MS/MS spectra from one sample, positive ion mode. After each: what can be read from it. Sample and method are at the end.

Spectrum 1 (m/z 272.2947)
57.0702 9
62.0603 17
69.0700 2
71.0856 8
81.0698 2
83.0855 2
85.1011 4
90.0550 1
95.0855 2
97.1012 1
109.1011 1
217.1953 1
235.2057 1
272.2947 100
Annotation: C17H38NO+; most likely C17H37NO as [M+H]+. No structure assigned. Observed at 364 s.
Fragment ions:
- 272.2947 = C17H38NO+ (precursor)
- 109.1011 = C8H13+
- 97.1012 = C7H13+
- 95.0855 = C7H11+
- 85.1011 = C6H13+
- 83.0855 = C6H11+
- 81.0698 = C6H9+
- 71.0856 = C5H11+
- 69.0700 = C5H9+
- 62.0603 = C2H8NO+
- 57.0702 = C4H9+

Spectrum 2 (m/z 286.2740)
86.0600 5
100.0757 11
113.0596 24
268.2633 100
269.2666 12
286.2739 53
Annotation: C17H36NO2+; most likely C17H35NO2 as [M+H]+. No structure assigned. Observed at 339 s.
Fragment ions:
- 286.2739 = C17H36NO2+ (precursor)
- 268.2633 = C17H34NO+ loss of H2O
- 113.0596 = C6H9O2+
- 100.0757 = C5H10NO+
- 86.0600 = C4H8NO+

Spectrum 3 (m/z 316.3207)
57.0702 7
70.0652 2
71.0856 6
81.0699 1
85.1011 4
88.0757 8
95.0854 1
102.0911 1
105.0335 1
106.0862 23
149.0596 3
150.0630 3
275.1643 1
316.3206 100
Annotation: The ion is C19H42NO2+. Observed at 353 s.
Fragment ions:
- 316.3206 = C19H42NO2+ (precursor)
- 85.1011 = C6H13+
- 71.0856 = C5H11+
- 57.0702 = C4H9+

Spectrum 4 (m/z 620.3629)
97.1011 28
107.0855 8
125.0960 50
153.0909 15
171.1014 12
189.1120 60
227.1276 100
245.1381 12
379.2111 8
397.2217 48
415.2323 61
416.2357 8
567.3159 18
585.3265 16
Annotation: Ion formula probably C30H54NO12+. Observed at 346 s.
Fragment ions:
- 585.3265 = C30H49O11+ loss of H2O + NH3
- 567.3159 = C30H47O10+ loss of 2 H2O + NH3
- 415.2323 = C21H35O8+
- 397.2217 = C21H33O7+
- 245.1381 = C12H21O5+
- 227.1276 = C12H19O4+
- 189.1120 = C9H17O4+
- 171.1014 = C9H15O3+
- 153.0909 = C9H13O2+
- 125.0960 = C8H13O+
- 107.0855 = C8H11+
- 97.1011 = C7H13+

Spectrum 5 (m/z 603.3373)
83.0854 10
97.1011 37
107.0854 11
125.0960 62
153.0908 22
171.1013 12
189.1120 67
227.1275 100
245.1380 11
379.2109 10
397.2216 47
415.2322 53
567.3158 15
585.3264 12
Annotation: The ion is C30H51O12+. Observed at 346 s.
Fragment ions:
- 585.3264 = C30H49O11+ loss of H2O
- 567.3158 = C30H47O10+ loss of 2 H2O
- 415.2322 = C21H35O8+
- 397.2216 = C21H33O7+
- 379.2109 = C21H31O6+
- 245.1380 = C12H21O5+
- 227.1275 = C12H19O4+
- 189.1120 = C9H17O4+
- 171.1013 = C9H15O3+
- 153.0908 = C9H13O2+
- 125.0960 = C8H13O+
- 107.0854 = C8H11+
- 97.1011 = C7H13+
- 83.0854 = C6H11+

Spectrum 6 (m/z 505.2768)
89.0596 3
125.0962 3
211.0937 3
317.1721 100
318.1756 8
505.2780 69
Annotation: C26H42NaO8+; most likely C26H42O8 as [M+Na]+. No structure assigned. Observed at 341 s.
Fragment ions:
- 505.2780 = C26H42NaO8+ (precursor)
- 317.1721 = C17H26NaO4+

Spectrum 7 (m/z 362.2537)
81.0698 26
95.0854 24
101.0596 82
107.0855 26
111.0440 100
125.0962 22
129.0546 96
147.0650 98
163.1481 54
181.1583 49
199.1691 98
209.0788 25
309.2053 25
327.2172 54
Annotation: C18H36NO6+; most likely C18H32O6 as [M+NH4]+. No structure assigned. Likely class: Fatty Acyls. Observed at 342 s.
Ranked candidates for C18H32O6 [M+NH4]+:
- O=C(O)CCCCCCCCCCCOC(=O)CCCCC(=O)O (in silico) 0.12
- something else 0.88
Fragment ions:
- 327.2172 = C18H31O5+ loss of H2O + NH3
- 309.2053 = C18H29O4+ loss of 2 H2O + NH3
- 199.1691 = C12H23O2+
- 181.1583 = C12H21O+
- 163.1481 = C12H19+
- 147.0650 = C6H11O4+
- 129.0546 = C6H9O3+
- 125.0962 = C8H13O+
- 111.0440 = C6H7O2+
- 107.0855 = C8H11+
- 101.0596 = C5H9O2+
- 95.0854 = C7H11+
- 81.0698 = C6H9+

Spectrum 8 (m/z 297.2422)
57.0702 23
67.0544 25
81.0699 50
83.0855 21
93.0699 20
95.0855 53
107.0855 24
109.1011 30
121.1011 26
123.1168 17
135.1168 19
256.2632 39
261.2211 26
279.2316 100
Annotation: The ion is C18H33O3+. Observed at 348 s.
Fragment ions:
- 279.2316 = C18H31O2+ loss of H2O
- 261.2211 = C18H29O+ loss of 2 H2O
- 135.1168 = C10H15+
- 123.1168 = C9H15+
- 121.1011 = C9H13+
- 109.1011 = C8H13+
- 107.0855 = C8H11+
- 95.0855 = C7H11+
- 93.0699 = C7H9+
- 83.0855 = C6H11+
- 81.0699 = C6H9+
- 67.0544 = C5H7+
- 57.0702 = C4H9+

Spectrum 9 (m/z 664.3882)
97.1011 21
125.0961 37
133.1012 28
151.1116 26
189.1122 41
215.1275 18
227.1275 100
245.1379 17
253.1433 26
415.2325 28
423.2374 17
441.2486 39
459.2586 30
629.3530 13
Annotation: C32H58NO13+; most likely C32H54O13 as [M+NH4]+. No structure assigned. Observed at 336 s.
Fragment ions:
- 629.3530 = C32H53O12+ loss of H2O + NH3
- 459.2586 = C23H39O9+
- 441.2486 = C23H37O8+
- 415.2325 = C21H35O8+
- 253.1433 = C14H21O4+
- 245.1379 = C12H21O5+
- 227.1275 = C12H19O4+
- 215.1275 = C11H19O4+
- 189.1122 = C9H17O4+
- 151.1116 = C10H15O+
- 133.1012 = C10H13+
- 125.0961 = C8H13O+
- 97.1011 = C7H13+

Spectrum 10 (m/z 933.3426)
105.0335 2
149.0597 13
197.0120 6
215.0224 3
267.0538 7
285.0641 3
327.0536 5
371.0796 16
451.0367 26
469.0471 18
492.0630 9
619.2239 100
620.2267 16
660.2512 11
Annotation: Unassigned. Observed at 361 s.

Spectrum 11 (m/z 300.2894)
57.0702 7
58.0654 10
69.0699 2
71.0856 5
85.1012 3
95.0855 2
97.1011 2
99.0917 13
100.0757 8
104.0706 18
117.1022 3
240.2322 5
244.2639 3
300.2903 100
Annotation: The ion is C18H38NO2+. Observed at 363 s.
Fragment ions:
- 300.2903 = C18H38NO2+ (precursor)
- 244.2639 = C15H34NO+ loss of C3H4O
- 240.2322 = C15H30NO+ loss of C3H8O
- 104.0706 = C4H10NO2+
- 100.0757 = C5H10NO+
- 97.1011 = C7H13+
- 95.0855 = C7H11+
- 85.1012 = C6H13+
- 71.0856 = C5H11+
- 69.0699 = C5H9+
- 58.0654 = C3H8N+
- 57.0702 = C4H9+

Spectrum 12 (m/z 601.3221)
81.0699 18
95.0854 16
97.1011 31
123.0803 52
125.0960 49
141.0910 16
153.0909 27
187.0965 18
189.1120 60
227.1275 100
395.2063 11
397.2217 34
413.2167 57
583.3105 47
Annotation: C30H49O12+; most likely C30H48O12 as [M+H]+. No structure assigned. Observed at 339 s.
Fragment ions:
- 583.3105 = C30H47O11+ loss of H2O
- 413.2167 = C21H33O8+
- 397.2217 = C21H33O7+
- 395.2063 = C21H31O7+
- 227.1275 = C12H19O4+
- 189.1120 = C9H17O4+
- 187.0965 = C9H15O4+
- 153.0909 = C9H13O2+
- 141.0910 = C8H13O2+
- 125.0960 = C8H13O+
- 123.0803 = C8H11O+
- 97.1011 = C7H13+
- 95.0854 = C7H11+
- 81.0699 = C6H9+

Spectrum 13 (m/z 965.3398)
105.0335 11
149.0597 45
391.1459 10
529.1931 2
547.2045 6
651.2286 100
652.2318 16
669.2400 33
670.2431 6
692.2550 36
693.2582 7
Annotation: No confident match or formula. Observed at 360 s.

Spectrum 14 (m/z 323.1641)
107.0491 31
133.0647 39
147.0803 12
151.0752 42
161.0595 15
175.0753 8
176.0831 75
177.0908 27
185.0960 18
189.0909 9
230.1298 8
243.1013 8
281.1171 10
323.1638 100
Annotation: Ion formula probably C21H23O3+. Another ion of the same compound would help confirm this. Observed at 350 s.
Fragment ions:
- 323.1638 = C21H23O3+ (precursor)
- 281.1171 = C18H17O3+ loss of C3H6
- 243.1013 = C15H15O3+ loss of C6H8
- 230.1298 = C15H18O2+•
- 189.0909 = C12H13O2+
- 185.0960 = C13H13O+
- 177.0908 = C11H13O2+
- 176.0831 = C11H12O2+•
- 175.0753 = C11H11O2+
- 161.0595 = C10H9O2+
- 151.0752 = C9H11O2+
- 147.0803 = C10H11O+
- 133.0647 = C9H9O+
- 107.0491 = C7H7O+

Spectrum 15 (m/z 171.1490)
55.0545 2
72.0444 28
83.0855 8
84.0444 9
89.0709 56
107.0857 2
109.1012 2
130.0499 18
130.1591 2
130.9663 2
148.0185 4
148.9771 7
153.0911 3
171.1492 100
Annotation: C9H19N2O+; most likely C9H18N2O as [M+H]+. No structure assigned. Observed at 363 s.
Ranked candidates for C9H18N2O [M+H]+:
- 3-Cyclohexyl-1,1-dimethylurea, CN(C)C(=O)NC1CCCCC1 0.14
- something else 0.86
Fragment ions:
- 171.1492 = C9H19N2O+ (precursor)
- 89.0709 = C3H9N2O+ loss of C6H10
- 84.0444 = C4H6NO+ loss of C5H13N
- 83.0855 = C6H11+ loss of C3H8N2O
- 72.0444 = C3H6NO+ loss of C6H13N

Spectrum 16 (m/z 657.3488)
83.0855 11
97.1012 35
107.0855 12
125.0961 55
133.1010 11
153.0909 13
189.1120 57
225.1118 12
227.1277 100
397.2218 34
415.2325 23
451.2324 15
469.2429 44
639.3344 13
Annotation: C33H53O13+; most likely C33H52O13 as [M+H]+. No structure assigned. Likely class: Carboxylic acids and derivatives. Observed at 356 s.
Fragment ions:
- 469.2429 = C24H37O9+
- 451.2324 = C24H35O8+
- 415.2325 = C21H35O8+
- 397.2218 = C21H33O7+
- 227.1277 = C12H19O4+
- 225.1118 = C12H17O4+
- 189.1120 = C9H17O4+
- 153.0909 = C9H13O2+
- 133.1010 = C10H13+
- 125.0961 = C8H13O+
- 107.0855 = C8H11+
- 97.1012 = C7H13+
- 83.0855 = C6H11+

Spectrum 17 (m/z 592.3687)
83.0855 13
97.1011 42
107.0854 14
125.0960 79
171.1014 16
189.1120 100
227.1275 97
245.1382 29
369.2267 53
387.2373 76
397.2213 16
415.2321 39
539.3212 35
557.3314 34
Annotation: C29H54NO11+; most likely C29H50O11 as [M+NH4]+. No structure assigned. Observed at 342 s.
Fragment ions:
- 557.3314 = C29H49O10+ loss of H2O + NH3
- 539.3212 = C29H47O9+ loss of 2 H2O + NH3
- 415.2321 = C21H35O8+
- 387.2373 = C20H35O7+
- 369.2267 = C20H33O6+
- 245.1382 = C12H21O5+
- 227.1275 = C12H19O4+
- 189.1120 = C9H17O4+
- 171.1014 = C9H15O3+
- 125.0960 = C8H13O+
- 107.0854 = C8H11+
- 97.1011 = C7H13+
- 83.0855 = C6H11+

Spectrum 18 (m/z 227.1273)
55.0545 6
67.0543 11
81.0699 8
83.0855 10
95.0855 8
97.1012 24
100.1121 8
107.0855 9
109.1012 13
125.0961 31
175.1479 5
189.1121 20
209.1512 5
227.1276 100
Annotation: The ion is C12H19O4+. Observed at 347 s.
Fragment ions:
- 227.1276 = C12H19O4+ (precursor)
- 189.1121 = C9H17O4+ loss of C3H2
- 125.0961 = C8H13O+
- 109.1012 = C8H13+
- 107.0855 = C8H11+
- 97.1012 = C7H13+
- 95.0855 = C7H11+
- 83.0855 = C6H11+
- 81.0699 = C6H9+
- 67.0543 = C5H7+
- 55.0545 = C4H7+

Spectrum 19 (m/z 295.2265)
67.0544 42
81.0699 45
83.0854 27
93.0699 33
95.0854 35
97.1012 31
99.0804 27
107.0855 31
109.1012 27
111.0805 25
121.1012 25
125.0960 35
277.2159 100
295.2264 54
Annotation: The ion is C18H31O3+. Observed at 348 s.
Fragment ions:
- 295.2264 = C18H31O3+ (precursor)
- 277.2159 = C18H29O2+ loss of H2O
- 125.0960 = C8H13O+
- 121.1012 = C9H13+
- 111.0805 = C7H11O+
- 109.1012 = C8H13+
- 107.0855 = C8H11+
- 99.0804 = C6H11O+
- 97.1012 = C7H13+
- 95.0854 = C7H11+
- 93.0699 = C7H9+
- 83.0854 = C6H11+
- 81.0699 = C6H9+
- 67.0544 = C5H7+

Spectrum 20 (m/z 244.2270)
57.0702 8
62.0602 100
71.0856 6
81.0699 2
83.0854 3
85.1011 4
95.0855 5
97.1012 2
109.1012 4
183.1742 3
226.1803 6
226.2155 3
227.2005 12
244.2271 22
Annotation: Level 2: N-lauroylethanolamine | C14H29NO2 | [M+H]+ | CCCCCCCCCCCC(=O)NCCO Lipid shorthand: NAE 12:0. Chain, branch and double-bond positions are not determined. Belongs to Organic nitrogen compounds / Organonitrogen compounds. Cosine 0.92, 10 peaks. Observed at 353 s.
Fragment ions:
- 244.2271 = C14H30NO2+ (precursor)
- 227.2005 = C14H27O2+ loss of NH3
- 226.2155 = C14H28NO+ loss of H2O
- 183.1742 = C12H23O+ loss of C2H7NO
- 109.1012 = C8H13+
- 95.0855 = C7H11+
- 81.0699 = C6H9+
- 71.0856 = C5H11+
- 62.0602 = C2H8NO+
- 57.0702 = C4H9+

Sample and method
Source given for the study: built environment
MS platform: Q Exactive
Extract: 50% ethanol
Method: C18 positive ESI Q Exactive Plus
Setting: research building
Surface location: ancient_lab_1055A_doorhandle
Material: metal surface swab
Study: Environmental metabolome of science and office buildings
